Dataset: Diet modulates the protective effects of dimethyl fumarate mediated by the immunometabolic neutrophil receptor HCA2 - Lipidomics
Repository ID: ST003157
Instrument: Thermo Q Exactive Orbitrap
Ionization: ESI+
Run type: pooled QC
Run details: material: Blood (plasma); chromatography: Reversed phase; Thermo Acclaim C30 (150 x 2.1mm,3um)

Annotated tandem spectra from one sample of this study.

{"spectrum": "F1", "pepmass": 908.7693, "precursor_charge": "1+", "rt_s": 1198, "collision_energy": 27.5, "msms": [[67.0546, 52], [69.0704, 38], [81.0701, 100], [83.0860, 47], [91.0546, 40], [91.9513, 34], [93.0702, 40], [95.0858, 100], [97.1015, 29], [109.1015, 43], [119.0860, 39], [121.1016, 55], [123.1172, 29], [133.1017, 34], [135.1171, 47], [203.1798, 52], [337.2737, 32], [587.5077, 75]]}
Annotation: Lipid: TG 55:7 (C58H98O6, [M+NH4]+).
Fragment ions: 67.0546 C5H7+; 69.0704 C5H9+; 81.0701 C6H9+; 83.0860 C6H11+; 91.0546 C7H7+; 93.0702 C7H9+; 95.0858 C7H11+; 97.1015 C7H13+; 109.1015 C8H13+; 119.0860 C9H11+; 121.1016 C9H13+; 123.1172 C9H15+; 133.1017 C10H13+; 135.1171 C10H15+; 203.1798 C15H23+; 337.2737 C21H37O3+; 587.5077 C38H67O4+

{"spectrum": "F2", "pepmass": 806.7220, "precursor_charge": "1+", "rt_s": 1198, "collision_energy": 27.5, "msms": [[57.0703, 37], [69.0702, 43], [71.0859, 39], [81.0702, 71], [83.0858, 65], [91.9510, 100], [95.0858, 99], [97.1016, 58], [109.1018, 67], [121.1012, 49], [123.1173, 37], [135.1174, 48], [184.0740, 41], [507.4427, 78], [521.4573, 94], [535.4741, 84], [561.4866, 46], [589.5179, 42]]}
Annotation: Level 3: TG 47:2 | C50H92O6 | [M+NH4]+.
Fragment ions: 57.0703 C4H9+; 69.0702 C5H9+; 71.0859 C5H11+; 81.0702 C6H9+; 83.0858 C6H11+; 95.0858 C7H11+; 97.1016 C7H13+; 109.1018 C8H13+; 121.1012 C9H13+; 123.1173 C9H15+; 135.1174 C10H15+; 507.4427 C32H59O4+; 521.4573 C33H61O4+; 535.4741 C34H63O4+; 561.4866 C36H65O4+; 589.5179 C38H69O4+

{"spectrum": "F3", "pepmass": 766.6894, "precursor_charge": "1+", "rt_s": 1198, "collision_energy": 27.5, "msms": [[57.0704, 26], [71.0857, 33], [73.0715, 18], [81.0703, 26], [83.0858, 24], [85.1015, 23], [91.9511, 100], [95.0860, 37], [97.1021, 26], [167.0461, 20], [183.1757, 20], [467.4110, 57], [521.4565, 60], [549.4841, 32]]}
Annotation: Level 3: TG 44:1 | C47H88O6 | [M+NH4]+.
Fragment ions: 57.0704 C4H9+; 71.0857 C5H11+; 81.0703 C6H9+; 83.0858 C6H11+; 85.1015 C6H13+; 95.0860 C7H11+; 97.1021 C7H13+; 183.1757 C12H23O+; 467.4110 C29H55O4+; 521.4565 C33H61O4+
